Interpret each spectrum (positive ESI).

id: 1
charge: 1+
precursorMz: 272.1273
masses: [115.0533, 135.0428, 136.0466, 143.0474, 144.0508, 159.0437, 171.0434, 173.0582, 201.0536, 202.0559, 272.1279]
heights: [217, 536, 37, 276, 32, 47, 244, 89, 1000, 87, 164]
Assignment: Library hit: Piperyline; C16H17NO3; [M+H]+; O=C(C=CC=Cc1ccc2c(c1)OCO2)N1CCCC1. Compound class: Organoheterocyclic compounds > Benzodioxoles. Retention time: 5.5 min.
Peak formulas, by exact mass: 115.0533 C9H7+; 135.0428 C8H7O2+; 143.0474 C10H7O+; 159.0437 C10H7O2+; 171.0434 C11H7O2+; 173.0582 C11H9O2+ (piece *C=CC=Cc1ccc2c(c1)OCO2); 201.0536 C12H9O3+ (piece *C(=O)C=CC=Cc1ccc2c(c1)OCO2); 272.1279 precursor

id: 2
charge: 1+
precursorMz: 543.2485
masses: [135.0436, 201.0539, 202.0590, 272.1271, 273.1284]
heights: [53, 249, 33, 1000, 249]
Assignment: The ion is C32H35N2O6+. Likely class: Benzodioxoles. Retention time: 5.6 min.
Peak formulas, by exact mass: 135.0436 C8H7O2+; 201.0539 C12H9O3+; 272.1271 C16H18NO3+

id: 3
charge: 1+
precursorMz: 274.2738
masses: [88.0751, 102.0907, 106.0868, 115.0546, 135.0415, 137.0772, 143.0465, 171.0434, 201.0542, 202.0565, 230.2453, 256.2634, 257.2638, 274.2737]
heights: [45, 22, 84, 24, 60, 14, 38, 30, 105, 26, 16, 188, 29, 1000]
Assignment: The ion is C16H36NO2+. Likely class: Fatty Acyls. Retention time: 5.7 min.
Peak formulas, by exact mass: 230.2453 C14H32NO+ (C2H4O lost); 256.2634 C16H34NO+ (H2O lost); 274.2737 precursor

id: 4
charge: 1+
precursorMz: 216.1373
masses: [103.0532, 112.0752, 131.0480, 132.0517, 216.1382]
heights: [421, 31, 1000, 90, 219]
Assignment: The ion is C14H18NO+. Likely class: Cinnamic acids and derivatives. Retention time: 5.6 min.
Peak formulas, by exact mass: 103.0532 C8H7+; 131.0480 C9H7O+ (C5H11N lost); 216.1382 precursor

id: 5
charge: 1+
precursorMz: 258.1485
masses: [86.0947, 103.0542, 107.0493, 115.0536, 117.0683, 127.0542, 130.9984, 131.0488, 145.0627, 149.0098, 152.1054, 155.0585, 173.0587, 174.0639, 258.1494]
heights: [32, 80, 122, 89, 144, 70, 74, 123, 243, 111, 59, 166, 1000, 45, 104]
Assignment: The ion is C16H20NO2+. Retention time: 5.2 min.
Peak formulas, by exact mass: 103.0542 C8H7+; 107.0493 C7H7O+; 115.0536 C9H7+; 117.0683 C9H9+; 127.0542 C10H7+; 131.0488 C9H7O+; 145.0627 C10H9O+; 152.1054 C9H14NO+; 173.0587 C11H9O2+ (C5H11N lost); 258.1494 precursor

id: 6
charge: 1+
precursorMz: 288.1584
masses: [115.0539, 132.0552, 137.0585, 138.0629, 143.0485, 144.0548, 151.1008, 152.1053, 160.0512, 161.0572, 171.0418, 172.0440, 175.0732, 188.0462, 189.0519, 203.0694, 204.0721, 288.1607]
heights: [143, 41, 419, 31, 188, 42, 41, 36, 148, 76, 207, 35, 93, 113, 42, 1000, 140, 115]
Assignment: The ion is C17H22NO3+. Likely class: Phenols. Retention time: 5.3 min.
Peak formulas, by exact mass: 115.0539 C9H7+; 137.0585 C8H9O2+; 143.0485 C10H7O+; 161.0572 C10H9O2+; 171.0418 C11H7O2+; 175.0732 C11H11O2+; 203.0694 C12H11O3+ (C5H11N lost); 288.1607 precursor

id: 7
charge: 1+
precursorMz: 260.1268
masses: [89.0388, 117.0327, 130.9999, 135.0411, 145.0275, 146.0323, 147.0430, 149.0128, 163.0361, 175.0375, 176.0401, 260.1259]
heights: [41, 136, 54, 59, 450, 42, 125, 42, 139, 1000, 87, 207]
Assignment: Putatively Ilepcimide (C15H17NO3, [M+H]+): O=C(C=Cc1ccc2c(c1)OCO2)N1CCCCC1. Compound class: Phenylpropanoids and polyketides / Cinnamic acids and derivatives. Retention time: 5.5 min.
Peak formulas, by exact mass: 89.0388 C7H5+; 117.0327 C8H5O+; 145.0275 C9H5O2+; 147.0430 C9H7O2+ coumaroyl acylium; 175.0375 C10H7O3+ (piece *C(=O)C=Cc1ccc2c(c1)OCO2); 260.1259 precursor

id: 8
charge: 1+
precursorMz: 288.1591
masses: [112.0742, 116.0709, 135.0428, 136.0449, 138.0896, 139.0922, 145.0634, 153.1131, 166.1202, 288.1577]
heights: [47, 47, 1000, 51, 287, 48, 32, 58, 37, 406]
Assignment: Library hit: Piperanine; C17H21NO3; [M+H]+; c1c(CCC=CC(=O)N2CCCCC2)ccc2c1OCO2. (Organoheterocyclic compounds > Benzodioxoles). Retention time: 5.9 min.
Peak formulas, by exact mass: 135.0428 C8H7O2+ methylenedioxybenzyl or methoxybenzoyl; 138.0896 C8H12NO+ (piece *C=CC(=O)N1CCCCC1); 166.1202 C10H16NO+ (piece *CCC=CC(=O)N1CCCCC1); 288.1577 precursor

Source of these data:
Source given for the study: food metagenome
Instrument: maXis
Study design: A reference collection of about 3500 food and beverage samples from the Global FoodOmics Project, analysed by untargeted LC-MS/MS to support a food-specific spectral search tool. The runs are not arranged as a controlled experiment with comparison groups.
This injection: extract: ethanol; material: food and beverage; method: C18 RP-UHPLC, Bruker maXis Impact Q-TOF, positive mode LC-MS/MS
Dataset: Global Foodomics dataset 3500
